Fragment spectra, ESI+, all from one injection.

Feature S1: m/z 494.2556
top (above 50% of base peak) | 126.0219 [C2H8NO3S+] 185.1315 [C14H17+] 199.1474 [C15H19+] 208.0621 [C7H14NO4S+] 209.1326 [C16H17+] 227.1424 [C16H19O+] 335.2353 462.2682
high (15-50%) | 155.0851 157.0996 [C12H13+] 159.1171 [C12H15+] 223.1488 225.1618 [C17H21+] 229.1581 [C16H21O+] 319.2393 [C24H31+] 337.2509 [C24H33O+] 353.2453 434.3271
Interpretation: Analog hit: Taurocholic acid | CC(CCC(=O)NCCS(=O)(=O)O)C1CCC2C3C(O)CC4CC(O)CCC4(C)C3CC(O)C12C | [M+H-2H2O]+ | delta +13.9793 | +O -H2. That gives C26H40NO6S+. The scaffold is a hypothesis. Observed at 136 s.

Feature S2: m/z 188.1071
top (above 50% of base peak) | 145.0887 [C10H11N+•]
high (15-50%) | 144.0798 [C10H10N+ (loss of C2H4O)] 146.0895
mid (4-15%) | 130.0641 [C9H8N+ (loss of C3H6O)] 131.0730 133.0456 145.1503 147.0901 153.0026 173.0841 186.0989
Interpretation: Ion C12H14NO+, likely [M+H]+ of C12H13NO; structure open. (p = 0.94). Observed at 146 s.

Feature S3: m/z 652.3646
top (above 50% of base peak) | 314.1710
high (15-50%) | 208.1059 217.1182 339.2001 634.3566 [C30H48N7O8+ (loss of H2O)] 652.3633 [C30H50N7O9+ precursor]
mid (4-15%) | 180.1126 [C9H14N3O+] 183.1485 [C10H19N2O+] 211.1440 [C11H19N2O2+] 226.1156 258.1035 [C5H16N5O7+] 276.1689 [C15H22N3O2+] 315.1739 321.1909 322.1779 419.2339 427.2513 635.3586
Interpretation: Ion C30H50N7O9+, likely [M+H]+ of C30H49N7O9; structure open. Likely class: Polypeptides. (p = 0.95). Observed at 107 s.
Structure candidates for C30H49N7O9 [M+H]+, most likely first: CC(C)CC(NC(=O)C1CCCN1C(=O)C(N)CCC(N)=O)C(=O)N1CCCC1C(=O)N1CCCC1C(=O)NC(C(=O)O)C(C)O (in silico): 0.16 | none of these: 0.84

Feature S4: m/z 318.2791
top (above 50% of base peak) | 91.0536 [C7H7+] 226.2160 [C14H28NO+ (loss of C7H8)] 318.2767 [C21H36NO+ precursor]
high (15-50%) | 227.2181
mid (4-15%) | 84.0809 [C5H10N+] 92.0575 93.0687 [C7H9+] 97.0311 105.0728 107.0858 [C8H11+] 131.0838 156.1146 175.1224 221.0366 223.1394 228.2259 239.0858 260.0492
Interpretation: The ion is C21H36NO+. (p = 0.94). Observed at 152 s.

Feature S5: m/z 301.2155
top (above 50% of base peak) | 133.1009 [C10H13+]
high (15-50%) | 131.0838 173.1317 [C13H17+]
mid (4-15%) | 95.0832 98.9705 105.0689 [C8H9+] 107.0882 109.1034 132.0849 134.1028 143.0847 [C11H11+] 145.1004 [C11H13+] 147.1153 [C11H15+] 157.0949 159.1167 [C12H15+] 185.1310 [C14H17+] 199.1460 241.1958
Interpretation: The ion is C20H29O2+. Likely class: Prenol lipids. (p = 0.99). Observed at 186 s.

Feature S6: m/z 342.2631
top (above 50% of base peak) | 85.0278 [C4H5O2+]
high (15-50%) | 144.0977 181.1573 [C12H21O+] 342.2618 [C19H36NO4+ precursor]
mid (4-15%) | 95.0853 [C7H11+] 107.0845 [C8H11+] 108.0865 109.1029 111.0799 [C7H11O+] 121.0987 129.0762 145.1041 163.1499 199.1626 239.1460 241.0426 242.1256 283.1934
Interpretation: The ion is C19H36NO4+. (p = 0.92). Observed at 164 s.

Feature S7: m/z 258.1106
top (above 50% of base peak) | 104.1073 [C5H14NO+] 124.9990 [C2H6O4P+] 184.0725 [C5H15NO4P+ (loss of C3H6O2)]
high (15-50%) | 98.9831 [H4O4P+]
mid (4-15%) | 84.0449 84.0812 86.0920 98.9414 102.0516 112.0542 113.9509 116.9938 143.0120 143.0444 155.1065 166.0628 [C5H13NO3P+ (loss of C3H8O3)] 167.0617 188.9328
Interpretation: Tentative: Glycero-3-phosphocholine (C8H20NO6P, [M+H]+), C[N+](C)(C)CCOP(=O)([O-])OCC(O)CO, or a close isomer. Alternative with the same formula: LPE O-3:0 (CCCOCC(O)COP(=O)(O)OCCN). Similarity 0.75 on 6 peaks. Observed at 15 s.

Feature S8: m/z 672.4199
top (above 50% of base peak) | 489.3546 613.3458 [C30H55NaO9P+ (loss of C3H9N)]
high (15-50%) | 146.9801 [C3HNO6+•] 184.0736 490.3584
mid (4-15%) | 114.0655 138.0627 164.9936 173.1185 187.0129 [C5H9NaO4P+] 206.0780 [C9H13NNaO3+] 357.1116 433.7325 467.3699 479.2951 491.3578 614.3536 672.4143 [C33H64NNaO9P+ precursor]
Interpretation: Lipid PC 25:1;O (C33H64NO9P, [M+Na]+); chains and positions are not fixed. (p = 0.92). Observed at 292 s.

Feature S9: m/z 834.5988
top (above 50% of base peak) | 184.0733 [C5H15NO4P+]
mid (4-15%) | 86.0978 107.0520 146.9803 185.0797 380.2621 627.5271 649.5067 [C42H67NO4+•] 651.4651 773.4929
low (below 4%) | 127.0958 133.0849 179.1031 253.2227 320.3121 650.5123 652.6149 774.5187
Interpretation: Ion C48H85NO8P+, likely [M+H]+ of C48H84NO8P; structure open. Likely class: Glycerophospholipids. (p = 0.98). Observed at 381 s.

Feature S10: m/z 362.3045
top (above 50% of base peak) | 91.0528 [C7H7+] 270.2422 [C16H32NO2+ (loss of C7H8)] 362.3033 [C23H40NO2+ precursor]
high (15-50%) | 271.2428
mid (4-15%) | 48.0683 86.0334 92.0545 105.0380 114.0399 121.1020 136.0748 [C8H10NO+] 146.0606 147.1190 173.1305 177.0301 191.1310 221.1075 264.1401
Interpretation: The ion is C23H40NO2+. (p = 0.93). Observed at 163 s.

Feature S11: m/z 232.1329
top (above 50% of base peak) | 204.1006 [C12H14NO2+ (loss of C2H4)]
high (15-50%) | 175.1002 176.1069 [C11H14NO+ (loss of C3H4O)] 189.0781 [C11H11NO2+•]
mid (4-15%) | 132.0811 [C9H10N+] 134.0953 [C9H12N+ (loss of C5H6O2)] 135.1026 144.0802 [C10H10N+ (loss of C4H8O2)] 158.0984 160.0741 [C10H10NO+ (loss of C4H8O)] 161.0827 [C10H11NO+•] 162.0907 [C10H12NO+ (loss of C4H6O)] 174.0902 [C11H12NO+ (loss of C3H6O)] 187.0984 190.0827 203.0960 205.1064 232.1324 [C14H18NO2+ precursor]
Interpretation: The ion is C14H18NO2+. (p = 0.99). Observed at 154 s.
Structure candidates for C14H17NO2 [M+H]+, most likely first: 6-ethoxy-2,2,4-trimethylquinolin-8-one, CCOC1=CC(=O)C2=NC(C)(C)C=C(C)C2=C1: 0.16 | none of these: 0.84

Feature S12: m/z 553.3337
top (above 50% of base peak) | 212.1032 229.1542 [C11H21N2O3+]
high (15-50%) | 106.0645 [C7H8N+] 126.0543 [C6H8NO2+] 184.1074 [C8H14N3O2+] 192.0486 [C6H10NO6+] 204.0859 211.1436 [C11H19N2O2+] 213.1221 [C10H17N2O3+] 230.1572 267.1328 325.1871 326.1698 [C15H24N3O5+] 440.2509 553.3338 [C26H45N6O7+ precursor]
mid (4-15%) | 183.1470 195.0761 [C9H11N2O3+] 309.1454
Interpretation: Ion C26H45N6O7+, likely [M+H]+ of C26H44N6O7; structure open. (p = 0.96). Observed at 118 s.

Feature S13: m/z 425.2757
top (above 50% of base peak) | 169.1327 [C9H17N2O+] 183.1487 [C10H19N2O+] 211.1430 [C11H19N2O2+] 215.1389 [C10H19N2O3+]
high (15-50%) | 116.0695 [C5H10NO2+] 123.0802 [C8H11O+] 189.1212 197.1264 [C10H17N2O2+] 235.0813
mid (4-15%) | 84.0804 [C5H10N+] 129.1009 [C6H13N2O+] 185.1647 [C10H21N2O+] 187.0796 206.1531 [C13H20NO+] 216.1408 254.1571 310.2098 [C16H28N3O3+] 317.1861 [C18H25N2O3+]
Interpretation: Ion C21H37N4O5+, likely [M+H]+ of C21H36N4O5; structure open. (p = 0.98). Observed at 118 s.
Structure candidates for C21H36N4O5 [M+H]+, most likely first: CCC(C)C(N)C(=O)N1CCCC1C(=O)NC(C(=O)N1CCCC1C(=O)O)C(C)C (in silico): 0.07 | CC(C)CC(N)C(=O)N1CCCC1C(=O)NC(C(=O)N1CCCC1C(=O)O)C(C)C (in silico): 0.06 | none of these: 0.87

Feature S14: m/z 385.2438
top (above 50% of base peak) | 127.0862 [C6H11N2O+] 155.0815 [C7H11N2O2+] 215.1379 [C10H19N2O3+]
high (15-50%) | 128.0892 272.1589 [C12H22N3O4+]
mid (4-15%) | 86.0970 [C5H12N+] 116.0688 145.0708 [C4H9N4O2+] 156.0855 157.0848 169.1311 171.1074 174.0585 216.1417 254.1501 255.1335 [C12H19N2O4+]
low (below 4%) | 87.0250 181.1335
Interpretation: Ion C18H33N4O5+, likely [M+H]+ of C18H32N4O5; structure open. Likely class: Polypeptides. (p = 0.95). Observed at 112 s.
Structure candidates for C18H32N4O5 [M+H]+, most likely first: CCC(C)C(N)C(=O)NCC(=O)N1CCCC1C(=O)NC(C(=O)O)C(C)C (in silico): 0.11 | CC(C)CC(N)C(=O)NCC(=O)N1CCCC1C(=O)NC(C(=O)O)C(C)C (in silico): 0.11 | none of these: 0.78

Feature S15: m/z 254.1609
top (above 50% of base peak) | 195.1125 [C10H15N2O2+ (loss of CH5N3)]
high (15-50%) | 125.0700 [C6H9N2O+] 167.1175 [C9H15N2O+ (loss of C2H5N3O)]
mid (4-15%) | 98.0592 [C5H8NO+] 196.1162 254.1594 [C11H20N5O2+ precursor]
low (below 4%) | 122.0967 137.0450 154.0733 194.1284
Interpretation: The ion is C11H20N5O2+. (p = 1.00). Observed at 40 s.

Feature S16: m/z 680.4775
top (above 50% of base peak) | 184.0744 [C12H10NO+] 495.2668 [C30H40O4P+] 551.3241 [C34H48O4P+]
high (15-50%) | 300.2885 439.2021 [C26H32O4P+] 496.2706 552.3339 [C34H49O4P+•] 553.3321 [C33H48NO4P+•] 607.3910 [C38H56O4P+ (loss of C4H11N)] 608.3939 [C38H57O4P+•] 663.4515 [C42H64O4P+ (loss of NH3)] 664.4551 [C42H65O4P+•]
mid (4-15%) | 251.2583 252.2706 282.2739 297.2693 552.2889 609.3816
Interpretation: The ion is C42H67NO4P+. (p = 0.91). Observed at 401 s.

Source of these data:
Source: Mus musculus
Acquired on: impact
Study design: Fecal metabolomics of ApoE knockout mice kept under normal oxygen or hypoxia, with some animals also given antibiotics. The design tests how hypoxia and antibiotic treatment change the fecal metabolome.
Material: feces
Genotype: ApoE knockout
Data set: ApoE-Knockout Mice Hypoxia Antibiotics
